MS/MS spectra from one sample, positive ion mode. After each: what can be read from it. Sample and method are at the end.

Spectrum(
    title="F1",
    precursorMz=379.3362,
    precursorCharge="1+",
    peaks={379.3355: (100.0, "C28H43+ precursor"), 69.0700: (60.9, "C5H9+"), 212.1910: 52.1, 253.1958: (41.2, "C19H25+"), 83.0854: (14.1, "C6H11+"), 304.3544: 10.1, 81.0698: (9.2, "C6H9+"), 125.1319: (8.4, "C9H17+"), 159.1163: (8.4, "C12H15+"), 212.1689: 8.3, 145.1011: (7.4, "C11H13+"), 95.0846: 6.9, 281.8557: 6.8, 53.9794: 5.3}
)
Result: The ion is C28H43+. Likely class: Steroids and steroid derivatives. Retention time: 527 s.

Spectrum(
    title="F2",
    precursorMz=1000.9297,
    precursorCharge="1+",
    peaks={601.5194: (100.0, "C39H69O4+"), 703.6609: (95.2, "C46H87O4+"), 701.6470: (88.2, "C46H85O4+"), 95.0856: (21.1, "C7H11+"), 109.1013: (11.6, "C8H13+"), 263.2373: (9.6, "C18H31O+"), 81.0701: (9.3, "C6H9+"), 85.1013: (9.2, "C6H13+"), 265.2495: 8.1, 701.5219: 6.8, 97.1013: (6.8, "C7H13+"), 121.1008: (6.7, "C9H13+"), 83.0859: (6.7, "C6H11+"), 123.1168: (6.4, "C9H15+"), 284.7343: 5.4, 304.3575: 5.3, 150.0730: 5.2}
)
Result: Lipid: TG 61:3 (C64H118O6, [M+NH4]+). Sum composition; the individual chains are not resolved. Retention time: 545 s.

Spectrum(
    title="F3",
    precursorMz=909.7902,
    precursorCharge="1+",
    peaks={909.7896: (100.0, "C57H106NaO6+ precursor"), 627.5316: (20.0, "C39H72NaO4+"), 605.5506: 17.7, 304.3422: 14.6, 625.5170: (9.1, "C39H70NaO4+"), 338.8538: 2.7, 244.0194: 2.3, 553.6840: 2.2, 294.1476: (2.2, "C16H22O5+•"), 295.2188: 1.9, 92.9813: (1.8, "CHO5+")}
)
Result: Best ion formula, uncertain: C57H106NaO6+. Retention time: 518 s.

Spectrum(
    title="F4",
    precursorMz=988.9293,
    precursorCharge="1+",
    peaks={689.6451: (100.0, "C45H85O4+"), 603.5352: (49.1, "C39H71O4+"), 575.5067: (12.9, "C37H67O4+"), 717.6719: 12.5, 265.2525: (11.5, "C18H33O+"), 95.0856: (6.7, "C7H11+"), 83.0854: (4.5, "C6H11+"), 97.1013: (4.5, "C7H13+"), 648.1841: 3.5, 109.1014: 3.4, 121.1014: 3.0, 81.0698: 2.7}
)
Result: [M+NH4]+ of TG 60:2, C63H118O6 (rule-based lipid annotation). Only the total of carbons and double bonds is known. Retention time: 549 s.

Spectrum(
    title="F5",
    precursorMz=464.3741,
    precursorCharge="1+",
    peaks={74.0965: (100.0, "C4H12N+"), 304.3581: 10.5, 112.8966: 7.9, 56.8967: 6.0}
)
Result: The ion is C28H50NO4+. Likely class: Steroids and steroid derivatives. Retention time: 522 s.

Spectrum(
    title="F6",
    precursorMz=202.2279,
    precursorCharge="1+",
    peaks={86.0965: (100.0, "C5H12N+"), 202.2279: (66.1, "C11H28N3+ precursor"), 157.1702: (24.7, "C9H21N2+ (loss of C2H7N)"), 58.0654: (6.2, "C3H8N+")}
)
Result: The ion is C11H28N3+. Likely class: Organonitrogen compounds. Retention time: 628 s.
Structure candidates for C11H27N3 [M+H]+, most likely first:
  2,6,10-Trimethyl-2,6,10-triazaundecane, CN(C)CCCN(C)CCCN(C)C: 37%
  other: 63%

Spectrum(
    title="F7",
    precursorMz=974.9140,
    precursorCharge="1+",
    peaks={575.5031: (100.0, "C37H67O4+"), 675.6284: (80.0, "C44H83O4+"), 701.6429: (62.0, "C46H85O4+"), 677.6455: (54.8, "C44H85O4+"), 95.0855: (27.0, "C7H11+"), 603.5294: 13.0, 109.1013: (12.5, "C8H13+"), 703.6616: (12.3, "C46H87O4+"), 735.7393: 8.5, 81.0699: (7.9, "C6H9+"), 97.1011: (7.5, "C7H13+"), 898.4047: 6.7, 516.2465: 6.3, 118.8486: 5.8, 247.2434: (5.1, "C18H31+"), 308.8643: 5.1}
)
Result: triacylglycerol; TG 59:2; C62H116O6; [M+NH4]+. Retention time: 546 s.

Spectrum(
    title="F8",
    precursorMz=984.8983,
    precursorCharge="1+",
    peaks={687.6303: (100.0, "C45H83O4+"), 599.5038: (67.3, "C39H67O4+"), 304.3553: 34.9, 263.2372: (20.0, "C18H31O+"), 81.0699: (19.7, "C6H9+"), 95.0857: (10.2, "C7H11+"), 123.1168: (10.0, "C9H15+"), 109.1012: (8.9, "C8H13+"), 689.6464: (6.3, "C45H85O4+"), 364.7038: 6.1, 69.0699: (5.9, "C5H9+"), 83.0853: (5.9, "C6H11+"), 137.1330: (5.8, "C10H17+"), 750.7961: 5.8, 319.2604: 5.6, 71.0854: (5.6, "C5H11+"), 304.8886: 5.5, 194.8565: 4.9, 586.3162: 4.8, 188.0513: 4.7, 97.1015: (4.5, "C7H13+"), 133.8279: 4.3}
)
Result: Level 3: TG 60:4 | C63H114O6 | [M+NH4]+. Sum composition; the individual chains are not resolved. Retention time: 530 s.

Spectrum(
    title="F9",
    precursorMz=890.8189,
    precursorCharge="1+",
    peaks={577.5192: (100.0, "C37H69O4+"), 617.5507: (81.6, "C40H73O4+"), 591.5350: (72.0, "C38H71O4+"), 304.3479: 19.1, 265.2524: (13.6, "C18H33O+"), 109.1011: (11.4, "C8H13+"), 95.0856: (10.5, "C7H11+"), 239.2364: (9.9, "C16H31O+"), 83.0855: (9.7, "C6H11+"), 81.0699: (5.9, "C6H9+"), 279.2678: (5.6, "C19H35O+"), 97.1015: (5.4, "C7H13+"), 617.4426: 4.4, 121.1011: (4.2, "C9H13+"), 135.1170: (4.2, "C10H15+"), 111.1175: 3.2, 67.0541: 3.2, 99.0802: 3.1, 793.5614: 3.1, 347.2471: 3.1, 431.9343: 3.0, 71.0856: 3.0, 494.9697: 2.9, 137.1321: 2.9, 342.0137: 2.8, 422.4242: 2.7, 97.1085: 2.4}
)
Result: Level 3: TG 53:2 | C56H104O6 | [M+NH4]+. Sum composition; the individual chains are not resolved. Retention time: 511 s.

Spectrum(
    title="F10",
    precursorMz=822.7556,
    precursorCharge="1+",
    peaks={549.4879: (100.0, "C35H65O4+"), 577.5188: (66.5, "C37H69O4+"), 523.4729: (51.7, "C33H63O4+"), 95.0856: (16.5, "C7H11+"), 551.5014: (15.0, "C35H67O4+"), 211.2055: (10.5, "C14H27O+"), 109.1011: (8.9, "C8H13+"), 83.0856: (8.5, "C6H11+"), 265.2526: (8.2, "C18H33O+"), 71.0857: (8.0, "C5H11+"), 304.3669: 7.9, 97.1011: (7.7, "C7H13+"), 123.1169: (7.7, "C9H15+"), 239.2374: (7.3, "C16H31O+"), 304.3257: 5.2, 81.0697: (4.7, "C6H9+"), 135.1168: (4.2, "C10H15+"), 111.1171: 3.7, 57.0701: 3.3, 749.7261: 3.3, 85.1011: 3.2, 563.4999: 3.0, 137.1327: 2.7, 359.2570: 2.3, 237.2212: 2.1}
)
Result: Lipid: TG 48:1 (C51H96O6, [M+NH4]+). Only the total of carbons and double bonds is known. Retention time: 503 s.

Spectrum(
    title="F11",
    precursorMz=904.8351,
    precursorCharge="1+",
    peaks={605.5497: (100.0, "C39H73O4+"), 603.5355: (62.7, "C39H71O4+"), 265.2512: 17.6, 304.3278: 15.0, 304.3678: 12.5, 95.0859: (6.8, "C7H11+"), 97.1011: (6.8, "C7H13+"), 111.1167: (6.0, "C8H15+"), 149.1325: (5.1, "C11H17+"), 200.8308: 4.6, 81.0699: (4.5, "C6H9+"), 158.8155: 4.4, 123.0724: 4.3, 135.1168: (4.2, "C10H15+"), 296.7610: 4.1, 83.0850: 3.9, 333.0739: 3.9, 218.0735: 3.7}
)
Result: triacylglycerol; TG 54:2; C57H106O6; [M+NH4]+. Retention time: 523 s.

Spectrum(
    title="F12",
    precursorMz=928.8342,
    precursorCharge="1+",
    peaks={629.5510: (100.0, "C41H73O4+"), 631.5680: (51.4, "C41H75O4+"), 601.5197: (47.7, "C39H69O4+"), 603.5362: (44.3, "C39H71O4+"), 95.0857: (21.1, "C7H11+"), 265.2532: (17.4, "C18H33O+"), 81.0699: (16.8, "C6H9+"), 304.3520: 12.3, 83.0854: (11.5, "C6H11+"), 109.1013: (11.5, "C8H13+"), 123.1166: (11.4, "C9H15+"), 97.1012: (11.1, "C7H13+"), 263.2365: (6.2, "C18H31O+"), 135.1168: (5.7, "C10H15+"), 121.1010: (5.4, "C9H13+"), 67.0546: (5.0, "C5H7+"), 627.5331: (4.9, "C41H71O4+"), 629.4409: 4.6, 291.2678: 3.7, 93.0700: 3.6, 69.0699: 3.5, 107.0857: 3.2, 69.9478: 3.1, 208.0623: 3.1, 839.6669: 3.1, 581.2884: 3.0, 239.8463: 2.8, 88.9625: 2.6}
)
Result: [M+NH4]+ of TG 56:4, C59H106O6 (rule-based lipid annotation). Retention time: 511 s.

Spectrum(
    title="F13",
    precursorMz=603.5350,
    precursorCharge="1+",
    peaks={603.5353: (100.0, "C39H71O4+ precursor"), 265.2529: (46.6, "C18H33O+"), 95.0856: (39.0, "C7H11+"), 83.0858: (38.3, "C6H11+"), 109.1013: (34.5, "C8H13+"), 81.0701: (33.3, "C6H9+"), 97.1014: (30.5, "C7H13+"), 135.1171: (29.0, "C10H15+"), 69.0700: (28.0, "C5H9+"), 121.1016: (25.4, "C9H13+"), 111.1170: (22.3, "C8H15+"), 67.0543: (11.7, "C5H7+"), 123.1172: (10.3, "C9H15+"), 149.1327: (10.0, "C11H17+"), 57.0702: (6.7, "C4H9+"), 479.4910: 6.0, 71.0855: (5.6, "C5H11+"), 304.3578: 5.3, 245.7518: 5.3, 93.0701: (5.2, "C7H9+"), 430.3157: 4.7}
)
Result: The ion is C39H71O4+. Likely class: Glycerolipids. Retention time: 511 s.

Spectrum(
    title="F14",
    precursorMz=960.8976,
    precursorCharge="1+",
    peaks={661.6167: (100.0, "C43H81O4+"), 575.5040: (78.2, "C37H67O4+"), 687.6283: (50.7, "C45H83O4+"), 689.6512: 36.6, 603.5363: (36.5, "C39H71O4+"), 663.6265: (32.0, "C43H83O4+"), 577.5157: 23.6, 95.0856: (21.0, "C7H11+"), 304.3684: 10.7, 265.2532: (9.1, "C18H33O+"), 83.0855: (8.6, "C6H11+"), 304.3240: 8.5, 97.1014: (7.3, "C7H13+"), 123.1171: (6.8, "C9H15+"), 71.0854: (6.7, "C5H11+"), 109.1014: (6.5, "C8H13+"), 750.2176: 5.5, 81.0698: (5.4, "C6H9+"), 121.1018: (5.2, "C9H13+"), 67.0543: (5.2, "C5H7+"), 261.7646: 4.0}
)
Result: Level 3: TG 58:2 | C61H114O6 | [M+NH4]+. Only the total of carbons and double bonds is known. Retention time: 539 s.

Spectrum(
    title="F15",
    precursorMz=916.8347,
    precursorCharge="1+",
    peaks={617.5506: (100.0, "C40H73O4+"), 603.5350: (65.2, "C39H71O4+"), 265.2525: (13.5, "C18H33O+"), 95.0855: (9.9, "C7H11+"), 109.1012: (8.0, "C8H13+"), 279.2671: (7.4, "C19H35O+"), 81.0700: (6.8, "C6H9+"), 83.0854: (6.0, "C6H11+"), 97.1012: (5.9, "C7H13+"), 615.5330: (5.4, "C40H71O4+"), 135.1166: (5.0, "C10H15+"), 304.3301: 4.6, 69.0699: (4.4, "C5H9+"), 151.1484: 3.6, 247.2416: 2.5, 121.1014: 2.4, 339.2895: 2.3, 149.1321: 2.2, 111.1168: 2.1, 123.1165: 2.0}
)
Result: triacylglycerol; TG 55:3; C58H106O6; [M+NH4]+. Only the total of carbons and double bonds is known. Retention time: 512 s.

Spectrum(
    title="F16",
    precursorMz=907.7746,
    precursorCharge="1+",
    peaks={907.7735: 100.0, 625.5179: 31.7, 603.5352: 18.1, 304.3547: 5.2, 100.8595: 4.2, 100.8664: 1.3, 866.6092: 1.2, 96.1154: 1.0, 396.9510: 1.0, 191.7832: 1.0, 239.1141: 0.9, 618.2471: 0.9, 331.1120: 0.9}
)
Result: Likely formula C57H104O6 ([M+Na]+, ion C57H104NaO6+). Likely class: Glycerolipids. Retention time: 509 s.

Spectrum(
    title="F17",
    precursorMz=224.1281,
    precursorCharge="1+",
    peaks={224.1283: (100.0, "C12H18NO3+ precursor"), 165.0548: (31.3, "C9H9O3+ (loss of C3H9N)"), 121.0650: (5.3, "C8H9O+"), 60.0810: (3.4, "C3H10N+"), 200.9723: 3.3, 93.0701: (3.2, "C7H9+")}
)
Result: The ion is C12H18NO3+. Retention time: 512 s.

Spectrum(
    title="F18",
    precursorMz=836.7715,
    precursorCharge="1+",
    peaks={563.5039: (100.0, "C36H67O4+"), 577.5209: (59.6, "C37H69O4+"), 537.4887: (41.1, "C34H65O4+"), 551.5046: (18.3, "C35H67O4+"), 239.2366: (18.0, "C16H31O+"), 95.0859: (17.8, "C7H11+"), 83.0856: (7.1, "C6H11+"), 97.1010: (6.3, "C7H13+"), 85.1013: (6.2, "C6H13+"), 739.7488: 5.9, 166.0865: (5.1, "C9H12NO2+"), 123.1169: (4.9, "C9H15+"), 290.3094: 4.8, 81.0698: (4.8, "C6H9+"), 342.3144: (4.6, "C24H40N+"), 358.2129: 4.5, 461.1899: 4.4, 67.9776: 4.3}
)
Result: triacylglycerol; TG 49:1; C52H98O6; [M+NH4]+. Only the total of carbons and double bonds is known. Retention time: 508 s.

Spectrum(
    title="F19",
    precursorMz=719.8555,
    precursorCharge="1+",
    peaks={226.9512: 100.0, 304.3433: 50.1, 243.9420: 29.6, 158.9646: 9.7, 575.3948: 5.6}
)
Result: Unassigned. Retention time: 628 s.

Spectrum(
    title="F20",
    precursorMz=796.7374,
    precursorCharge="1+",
    peaks={523.4733: (100.0, "C33H63O4+"), 551.5037: (61.2, "C35H67O4+"), 304.3291: 20.6, 304.3693: 14.8, 239.2369: (11.0, "C16H31O+"), 537.4907: (10.7, "C34H65O4+"), 749.8694: 7.5, 791.2342: 6.9, 440.7377: 6.7, 71.0854: (6.2, "C5H11+"), 61.0342: 5.7, 160.9750: 5.5, 95.0860: (5.4, "C7H11+"), 278.9696: 5.3, 140.8638: 5.1, 134.8309: 5.0}
)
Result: Level 3: TG 46:0 | C49H94O6 | [M+NH4]+. Only the total of carbons and double bonds is known. Retention time: 505 s.

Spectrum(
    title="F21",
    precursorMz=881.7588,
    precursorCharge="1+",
    peaks={881.7585: (100.0, "C55H102NaO6+ precursor"), 599.5056: (18.0, "C39H67O4+"), 625.5175: (13.1, "C39H70NaO4+"), 577.5187: 11.3, 603.5350: 5.8, 97.9693: 2.8, 304.3398: 1.8, 544.5383: 1.5, 97.9752: 1.4, 71.0123: (1.3, "C3H3O2+")}
)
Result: Likely formula C55H102O6 ([M+Na]+, ion C55H102NaO6+). Likely class: Glycerolipids. Retention time: 510 s.

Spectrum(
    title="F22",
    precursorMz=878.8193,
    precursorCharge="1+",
    peaks={577.5200: (100.0, "C37H69O4+"), 605.5508: (100.0, "C39H73O4+"), 579.5355: (75.0, "C37H71O4+"), 95.0856: (15.0, "C7H11+"), 265.2527: (12.7, "C18H33O+"), 239.2370: (10.4, "C16H31O+"), 109.1013: (10.2, "C8H13+"), 83.0856: (9.6, "C6H11+"), 97.1014: (9.3, "C7H13+"), 81.0699: (9.2, "C6H9+"), 85.1012: (7.2, "C6H13+"), 71.0856: (6.6, "C5H11+"), 123.1169: (6.4, "C9H15+"), 267.2679: (5.8, "C18H35O+"), 111.1168: (5.3, "C8H15+"), 69.0700: (5.0, "C5H9+"), 247.2420: (4.2, "C18H31+"), 135.1167: 3.9, 137.1320: 3.9, 121.1010: 3.5, 304.3321: 3.5, 313.2726: 2.9, 67.0543: 2.9, 165.1644: 2.5}
)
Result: [M+NH4]+ of TG 52:1, C55H104O6 (rule-based lipid annotation). Retention time: 520 s.

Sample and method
Organism: Komagataella phaffii
Acquired on: Q Exactive HF
Method: 2D HILIC-RP LC-MS/MS, positive mode, Q Exactive HF, data-dependent
Material: yeast cells lipid extract
Project: Komagataella phaffii lipids 2D RP HILIC
Accession: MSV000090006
